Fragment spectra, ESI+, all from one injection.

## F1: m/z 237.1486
99.0441 27 C5H7O2+; 109.0648 34 C7H9O+; 121.0648 42 C8H9O+
123.0804 28; 131.0856 38 C10H11+; 135.0805 40 C9H11O+
137.0597 49 C8H9O2+; 139.0754 29 C8H11O2+ loss of C6H10O; 159.1169 238 C12H15+ loss of C2H6O3
163.0754 74 C10H11O2+ loss of C4H10O; 177.1274 72 C12H17O+ loss of C2H4O2; 181.0859 129 C10H13O3+ loss of C4H8
219.1381 86 C14H19O2+ loss of H2O; 237.1486 999 C14H21O3+ (precursor)
What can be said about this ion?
C14H21O3+; most likely C14H20O3 as [M+H]+. No structure assigned. RT 6.5 min.

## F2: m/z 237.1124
117.0701 265 C9H9+; 131.0858 226 C10H11+; 135.0806 262 C9H11O+
139.0755 263 C8H11O2+ loss of C5H6O2; 145.0650 333 C10H9O+ loss of C3H8O3; 159.1171 999 C12H15+ loss of CH2O4
163.0756 460 C10H11O2+ loss of C3H6O2; 177.0913 624 C11H13O2+ loss of C2H4O2; 177.1275 477
179.1069 303 C11H15O2+ loss of C2H2O2; 181.0861 443 C10H13O3+ loss of C3H4O; 205.0861 448 C12H13O3+ loss of CH4O
219.1382 431; 237.1145 235 C13H17O4+ (precursor)
Which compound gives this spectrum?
Composition C13H17O4+; not identified further. RT 6.3 min.

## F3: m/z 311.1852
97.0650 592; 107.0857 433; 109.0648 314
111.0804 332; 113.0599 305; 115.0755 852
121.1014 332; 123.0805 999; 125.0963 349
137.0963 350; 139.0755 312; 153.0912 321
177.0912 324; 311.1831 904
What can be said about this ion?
Not annotated. RT 6.6 min.

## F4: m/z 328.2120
97.0649 466 C6H9O+; 107.0857 538 C8H11+; 113.0597 789 C6H9O2+
115.0756 413 C6H11O2+; 123.0805 999; 125.0962 738 C8H13O+
223.1331 615 C13H19O3+; 233.1178 487 C14H17O3+ loss of C3H13NO2; 265.1434 465 C15H21O4+ loss of C2H9NO
275.1643 421 C17H23O3+ loss of 2 H2O + NH3; 279.1231 484; 293.1386 659
293.1746 778 C17H25O4+ loss of H2O + NH3; 311.1483 544
Identity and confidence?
C17H30NO5+; most likely C17H26O5 as [M+NH4]+. No structure assigned. RT 6.5 min.

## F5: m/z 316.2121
97.0649 310 C6H9O+; 101.0599 246 C5H9O2+; 109.0650 195 C7H9O+
111.0806 644 C7H11O+; 113.0598 999 C6H9O2+; 121.1013 218
153.0912 291 C9H13O2+; 155.1068 218 C9H15O2+; 169.0861 334 C9H13O3+
169.1225 259 C10H17O2+; 171.1020 497 C9H15O3+; 245.1540 308 C16H21O2+ loss of H9NO3
263.1645 490 C16H23O3+ loss of 2 H2O + NH3; 281.1749 357 C16H25O4+ loss of H2O + NH3
Identity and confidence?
Composition C16H30NO5+; not identified further. RT 6.3 min.

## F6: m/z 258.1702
111.0806 549 C7H11O+; 113.0597 999 C6H9O2+; 121.1012 49
177.1275 105 C12H17O+ loss of CH7NO3; 195.1381 104 C12H19O2+ loss of CH5NO2; 205.1225 94 C13H17O2+ loss of 2 H2O + NH3
223.1331 453 C13H19O3+ loss of H2O + NH3; 241.1436 369 C13H21O4+ loss of NH3; 258.1703 57 C13H24NO4+ (precursor)
Identity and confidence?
Composition C13H24NO4+; not identified further. RT 6.3 min.

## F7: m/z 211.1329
83.0493 350 C5H7O+; 91.0543 275 C7H7+; 107.0856 347 C8H11+
109.0650 345 C7H9O+; 119.0493 500; 123.1169 438 C9H15+ loss of C3H4O3
133.1012 275; 147.1170 381 C11H15+ loss of CH2O2 + H2O; 151.0755 999 C9H11O2+ loss of C3H8O
151.1119 695 C10H15O+ loss of C2H4O2; 165.1275 282 C11H17O+ loss of CH2O2; 179.0704 284
193.1224 477 C12H17O2+ loss of H2O; 211.1324 337 C12H19O3+ (precursor)
What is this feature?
Composition C12H19O3+; not identified further. RT 6.5 min.

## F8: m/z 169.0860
79.0545 70 C6H7+ loss of C3H6O3; 81.0701 366 C6H9+ loss of C3H4O3; 95.0857 74 C7H11+ loss of C2H2O3
100.1122 50; 109.0650 999 C7H9O+ loss of C2H4O2; 109.1014 288
111.0442 106 C6H7O2+ loss of C3H6O; 123.0080 50; 123.0806 429
124.1123 50; 125.1075 153; 127.0755 44 C7H11O2+ loss of C2H2O
140.1310 42; 169.0863 147 C9H13O3+ (precursor)
What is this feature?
Composition C9H13O3+; not identified further. RT 6.4 min.

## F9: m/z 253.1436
109.1014 429 C8H13+; 113.0599 455 C6H9O2+; 115.0755 534 C6H11O2+
123.0805 394; 137.0963 462; 149.0965 369 C10H13O+
175.1121 574 C12H15O+ loss of C2H6O3; 177.0912 382 C11H13O2+ loss of C3H8O2; 193.0858 485 C11H13O3+ loss of C3H8O
193.1226 701 C12H17O2+ loss of C2H4O2; 217.1229 597 C14H17O2+ loss of 2 H2O; 221.0788 389
235.1334 999 C14H19O3+ loss of H2O; 253.1425 781 C14H21O4+ (precursor)
Annotation?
Composition C14H21O4+; not identified further. RT 6.3 min.

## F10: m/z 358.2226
97.0650 613 C6H9O+; 109.0649 271 C7H9O+; 109.1012 244 C8H13+
123.0806 999; 137.0962 307; 139.0755 339 C8H11O2+
155.1069 224 C9H15O2+; 169.0863 349 C9H13O3+; 179.1069 600 C11H15O2+
277.1797 263 C17H25O3+ loss of CH7NO3; 281.1389 311 C15H21O5+ loss of C3H11NO; 305.1748 330 C18H25O4+ loss of 2 H2O + NH3
323.1494 232; 323.1861 518 C18H27O5+ loss of H2O + NH3
Which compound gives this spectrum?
C18H32NO6+; most likely C18H28O6 as [M+NH4]+. No structure assigned. RT 6.3 min.

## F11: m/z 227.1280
107.0856 494 C8H11+; 121.1012 358; 123.0805 400
125.0963 405 C8H13O+; 135.1170 250 C10H15+ loss of C2H4O4; 149.0963 315 C10H13O+ loss of C2H6O3
153.0912 761 C9H13O2+ loss of C3H6O2; 163.1119 350 C11H15O+ loss of CH2O2 + H2O; 167.0705 323 C9H11O3+ loss of C3H8O
167.1068 555 C10H15O2+ loss of C2H4O2; 169.0863 210 C9H13O3+ loss of C3H6O; 181.1225 299 C11H17O2+ loss of CH2O2
195.1018 999 C11H15O3+ loss of CH4O; 209.1174 294 C12H17O3+ loss of H2O
Identity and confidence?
Composition C12H19O4+; not identified further. RT 6.5 min.

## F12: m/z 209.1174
83.0494 634 C5H7O+; 121.1013 572; 123.0805 368
135.0806 398 C9H11O+ loss of C3H6O2; 135.1170 404 C10H15+ loss of C2H2O3; 139.1119 562 C9H15O+ loss of C3H2O2
149.0601 350 C9H9O2+ loss of C3H8O; 149.0964 891 C10H13O+ loss of C2H4O2; 153.0912 409 C9H13O2+ loss of C3H4O
163.1120 666 C11H15O+ loss of CH2O2; 167.0706 602 C9H11O3+ loss of C3H6; 167.1070 999 C10H15O2+ loss of C2H2O
191.1067 400 C12H15O2+ loss of H2O; 209.1174 864 C12H17O3+ (precursor)
Best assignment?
Composition C12H17O3+; not identified further. Possibly an in-source product of F11. RT 6.4 min.

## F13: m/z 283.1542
97.0649 335 C6H9O+; 107.0857 179 C8H11+; 109.0649 207 C7H9O+
111.0805 180 C7H11O+; 115.0755 238 C6H11O2+; 121.1014 184
123.0805 214; 185.0811 999 C9H13O4+ loss of C6H10O; 205.0865 192 C12H13O3+ loss of C3H10O2
205.1229 203 C13H17O2+ loss of C2H6O3; 233.0812 198; 251.0912 186
265.1432 187 C15H21O4+ loss of H2O; 283.1529 406 C15H23O5+ (precursor)
Which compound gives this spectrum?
Composition C15H23O5+; not identified further. RT 6.4 min.

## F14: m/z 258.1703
85.0650 23; 97.0650 25; 111.0807 652 C7H11O+
113.0599 999 C6H9O2+; 119.0858 27; 121.1014 55
169.0862 43 C9H13O3+ loss of C4H11NO; 177.1277 130 C12H17O+ loss of CH7NO3; 183.1018 39
195.1382 149 C12H19O2+ loss of CH5NO2; 205.1227 130 C13H17O2+ loss of 2 H2O + NH3; 223.1333 466 C13H19O3+ loss of H2O + NH3
241.1438 486 C13H21O4+ loss of NH3; 258.1709 31 C13H24NO4+ (precursor)
What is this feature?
Composition C13H24NO4+; not identified further. RT 6.4 min.

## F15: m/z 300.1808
107.0857 156 C8H11+; 113.0598 201 C6H9O2+; 155.1067 315 C9H15O2+
181.0860 192 C10H13O3+; 187.1119 335 C13H15O+; 205.1224 151 C13H17O2+ loss of C2H9NO3
207.1016 138 C12H15O3+ loss of C3H11NO2; 219.1379 146 C14H19O2+ loss of CH7NO3; 223.1331 365 C13H19O3+ loss of C2H7NO2
225.1123 304 C12H17O4+ loss of C3H9NO; 237.1489 136 C14H21O3+ loss of CH5NO2; 247.1332 423 C15H19O3+ loss of 2 H2O + NH3
265.1438 553 C15H21O4+ loss of H2O + NH3; 283.1541 999 C15H23O5+ loss of NH3
What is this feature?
C15H26NO5+; most likely C15H22O5 as [M+NH4]+. No structure assigned. RT 6.5 min.

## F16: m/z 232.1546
95.0856 90 C7H11+; 109.1014 479 C8H13+; 113.0598 297 C6H9O2+
119.0858 94 C9H11+; 137.0963 632; 155.1068 354 C9H15O2+ loss of C2H7NO2
165.0913 443 C10H13O2+ loss of CH9NO2; 169.1226 999 C10H17O2+ loss of CH5NO2; 179.1070 91 C11H15O2+ loss of 2 H2O + NH3
179.1431 86; 183.1018 203 C10H15O3+ loss of CH7NO; 197.1174 271 C11H17O3+ loss of H2O + NH3
201.1123 299 C10H17O4+ loss of CH5N; 215.1282 296 C11H19O4+ loss of NH3
What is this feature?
Composition C11H22NO4+; not identified further. RT 6.4 min.

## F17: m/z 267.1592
97.0649 470 C6H9O+; 119.0857 513 C9H11+; 123.0805 854
147.0805 502 C10H11O+; 151.0756 562 C9H11O2+; 175.0756 840
185.0600 525; 189.0914 531 C12H13O2+ loss of C3H10O2; 189.1276 570 C13H17O+ loss of C2H6O3
193.0859 574 C11H13O3+ loss of C4H10O; 213.1272 436 C15H17O+ loss of 3 H2O; 231.1383 475 C15H19O2+ loss of 2 H2O
249.1489 999 C15H21O3+ loss of H2O; 267.1583 533 C15H23O4+ (precursor)
Which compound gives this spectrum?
Composition C15H23O4+; not identified further. RT 6.5 min.

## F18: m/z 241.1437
95.0856 96 C7H11+; 97.0649 144 C6H9O+; 111.0806 430 C7H11O+
113.0598 999 C6H9O2+; 121.1014 181; 123.0805 100
145.1013 74 C11H13+ loss of C2H8O4; 159.1172 91 C12H15+ loss of CH6O4; 163.1120 109 C11H15O+ loss of C2H6O3
177.1277 163 C12H17O+ loss of CH2O2 + H2O; 195.1381 113 C12H19O2+ loss of CH2O2; 205.1228 119 C13H17O2+ loss of 2 H2O
205.1590 98; 223.1332 247 C13H19O3+ loss of H2O
Annotation?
Composition C13H21O4+; not identified further. RT 6.4 min.

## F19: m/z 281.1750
95.0857 126 C7H11+; 103.0392 120 C4H7O3+; 109.0650 125 C7H9O+
119.0858 149 C9H11+; 121.1013 973; 122.1046 126
123.0806 999; 159.1173 187 C12H15+; 163.1120 279 C11H15O+
168.1104 109; 183.1019 259 C10H15O3+ loss of C6H10O; 187.1120 141 C13H15O+ loss of C3H10O3
221.1172 142 C13H17O3+ loss of C3H8O; 281.1734 120 C16H25O4+ (precursor)
What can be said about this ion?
Composition C16H25O4+; not identified further. RT 6.4 min.

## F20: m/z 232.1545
95.0857 74 C7H11+; 109.1013 500 C8H13+; 113.0598 350 C6H9O2+
119.0857 98 C9H11+; 127.1119 24; 137.0963 999
155.1068 227 C9H15O2+ loss of C2H7NO2; 165.0913 812 C10H13O2+ loss of CH9NO2; 169.1225 979 C10H17O2+ loss of CH5NO2
179.1068 126 C11H15O2+ loss of 2 H2O + NH3; 183.1018 249 C10H15O3+ loss of CH7NO; 197.1174 296 C11H17O3+ loss of H2O + NH3
201.1123 463 C10H17O4+ loss of CH5N; 215.1282 385 C11H19O4+ loss of NH3
Which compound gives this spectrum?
Composition C11H22NO4+; not identified further. RT 6.5 min.

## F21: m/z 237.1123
117.0699 290 C9H9+; 123.0805 531; 131.0856 380 C10H11+
135.0805 252 C9H11O+; 159.0807 281 C11H11O+ loss of C2H6O3; 159.1169 999 C12H15+ loss of CH2O4
163.0755 482 C10H11O2+ loss of C3H6O2; 177.0913 419 C11H13O2+ loss of C2H4O2; 177.1275 484
181.0860 483 C10H13O3+ loss of C3H4O; 191.1067 254 C12H15O2+ loss of CH2O2; 205.0860 597 C12H13O3+ loss of CH4O
219.1380 494; 237.1143 293 C13H17O4+ (precursor)
Which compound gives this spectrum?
Composition C13H17O4+; not identified further. RT 6.6 min.

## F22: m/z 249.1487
109.0286 518 C6H5O2+; 119.0857 52 C9H11+; 137.0600 64 C8H9O2+
149.0963 62 C10H13O+; 151.0756 86 C9H11O2+ loss of C6H10O; 161.0960 91 C11H13O+ loss of C4H8O2
175.0756 124 C11H11O2+ loss of C4H10O; 189.0912 92 C12H13O2+ loss of C3H8O; 189.1276 58 C13H17O+ loss of C2H4O2
191.0681 127; 193.0863 82 C11H13O3+ loss of C4H8; 213.1278 78 C15H17O+ loss of 2 H2O
231.1382 203 C15H19O2+ loss of H2O; 249.1492 999 C15H21O3+ (precursor)
Annotation?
Composition C15H21O3+; not identified further. RT 6.4 min.

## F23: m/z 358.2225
97.0649 246 C6H9O+; 109.0649 139 C7H9O+; 109.1013 82 C8H13+
111.0806 96 C7H11O+; 113.0597 78 C6H9O2+; 123.0805 199
139.0755 999 C8H11O2+; 169.0862 271 C9H13O3+; 179.1068 133 C11H15O2+
259.1693 75 C17H23O2+ loss of CH9NO4; 277.1798 89 C17H25O3+ loss of CH7NO3; 287.1639 89 C18H23O3+ loss of H9NO3
305.1741 149 C18H25O4+ loss of 2 H2O + NH3; 323.1860 192 C18H27O5+ loss of H2O + NH3
What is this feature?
Composition C18H32NO6+; not identified further. RT 6.5 min.

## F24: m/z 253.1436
97.0649 410 C6H9O+; 113.0597 415 C6H9O2+; 115.0755 787 C6H11O2+
119.0856 471 C9H11+; 121.1012 457; 123.0805 482
125.0598 487 C7H9O2+; 137.0962 415; 175.1120 621 C12H15O+ loss of C2H6O3
189.1277 666 C13H17O+ loss of CH2O2 + H2O; 193.1226 499 C12H17O2+ loss of C2H4O2; 207.1384 999 C13H19O2+ loss of CH2O2
235.1329 583 C14H19O3+ loss of H2O; 253.1424 751 C14H21O4+ (precursor)
What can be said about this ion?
C14H21O4+; most likely C14H20O4 as [M+H]+. No structure assigned. RT 6.5 min.

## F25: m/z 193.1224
85.0650 249 C5H9O+; 105.0700 729 C8H9+ loss of C4H8O2; 107.0856 259 C8H11+ loss of C4H6O2
109.0649 389 C7H9O+ loss of C5H8O; 119.0858 316 C9H11+ loss of C3H6O2; 133.0650 659 C9H9O+ loss of C3H8O
133.1013 303; 135.0806 999 C9H11O+ loss of C3H6O; 147.1170 363 C11H15+ loss of CH2O2
151.0757 318 C9H11O2+ loss of C3H6; 151.1120 945 C10H15O+ loss of C2H2O; 161.0600 301
175.1120 426 C12H15O+ loss of H2O; 193.1225 532 C12H17O2+ (precursor)
What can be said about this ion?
Composition C12H17O2+; not identified further. RT 6.3 min.

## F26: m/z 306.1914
95.0857 339 C7H11+; 123.0806 216; 135.0807 169 C9H11O+
137.0963 492; 147.0807 236 C10H11O+; 155.1069 652 C9H15O2+
165.0914 999 C10H13O2+; 167.0706 832 C9H11O3+; 179.1069 233 C11H15O2+
193.0863 251 C11H13O3+; 197.1176 170 C11H17O3+; 207.1019 316 C12H15O3+ loss of C2H13NO3
225.1126 558 C12H17O4+ loss of C2H11NO2; 229.1438 170 C12H21O4+ loss of C2H7NO2
Annotation?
Composition C14H28NO6+; not identified further. RT 6.4 min.

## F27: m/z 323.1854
97.0285 52 C5H5O2+; 123.0806 32; 151.0755 185 C9H11O2+
161.0964 36; 175.1120 51 C12H15O+; 179.0703 55 C10H11O3+
189.1276 74 C13H17O+; 207.1382 78 C13H19O2+; 217.1226 54 C14H17O2+
235.1332 999 C14H19O3+ loss of C4H8O2; 267.1215 30; 287.1642 31
305.1742 87 C18H25O4+ loss of H2O; 323.1849 859 C18H27O5+ (precursor)
Annotation?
Composition C18H27O5+; not identified further. RT 6.6 min.

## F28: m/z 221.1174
85.0286 261 C4H5O2+; 105.0700 137 C8H9+; 109.0649 193 C7H9O+
111.0442 999 C6H7O2+; 119.0857 123 C9H11+; 123.0804 116
133.1014 148; 137.0963 205; 161.0963 827 C11H13O+ loss of C2H4O2
165.0549 360 C9H9O3+ loss of C4H8; 175.1121 157 C12H15O+ loss of CH2O2; 189.0549 115
203.1068 388 C13H15O2+ loss of H2O; 221.1168 337 C13H17O3+ (precursor)
Which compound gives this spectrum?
Composition C13H17O3+; not identified further. RT 6.5 min.

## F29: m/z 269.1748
97.0649 999 C6H9O+; 107.0856 244 C8H11+; 109.1013 395 C8H13+
115.0754 653 C6H11O2+; 121.1012 269; 123.0805 603
137.0962 319; 149.1325 233 C11H17+; 173.1327 325 C13H17+ loss of C2H8O4
193.1225 290 C12H17O2+ loss of C3H8O2; 209.0811 413; 233.1537 249 C15H21O2+ loss of 2 H2O
237.0757 444; 251.1642 262 C15H23O3+ loss of H2O
What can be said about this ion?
Composition C15H25O4+; not identified further. RT 6.6 min.

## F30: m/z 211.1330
107.0856 144 C8H11+; 109.0649 141 C7H9O+; 113.0598 609 C6H9O2+ loss of C6H10O
119.0856 186 C9H11+ loss of C3H8O3; 123.0805 165; 123.1169 182 C9H15+ loss of C3H4O3
135.0805 205 C9H11O+ loss of C3H8O2; 137.0598 161 C8H9O2+ loss of C4H10O; 147.1169 319 C11H15+ loss of CH2O2 + H2O
151.0757 216 C9H11O2+ loss of C3H8O; 151.1119 999 C10H15O+ loss of C2H4O2; 179.0704 403
193.1225 169 C12H17O2+ loss of H2O; 197.0809 243
Annotation?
Composition C12H19O3+; not identified further. RT 6.3 min.

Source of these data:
Organism or sample type: Pseudo-nitzschia cuspidata
Acquired on: Q Exactive
Treatment: jasmonic acid
Method: Q Exactive
Study: 220420 PcuspJA EnvMetabOrbi
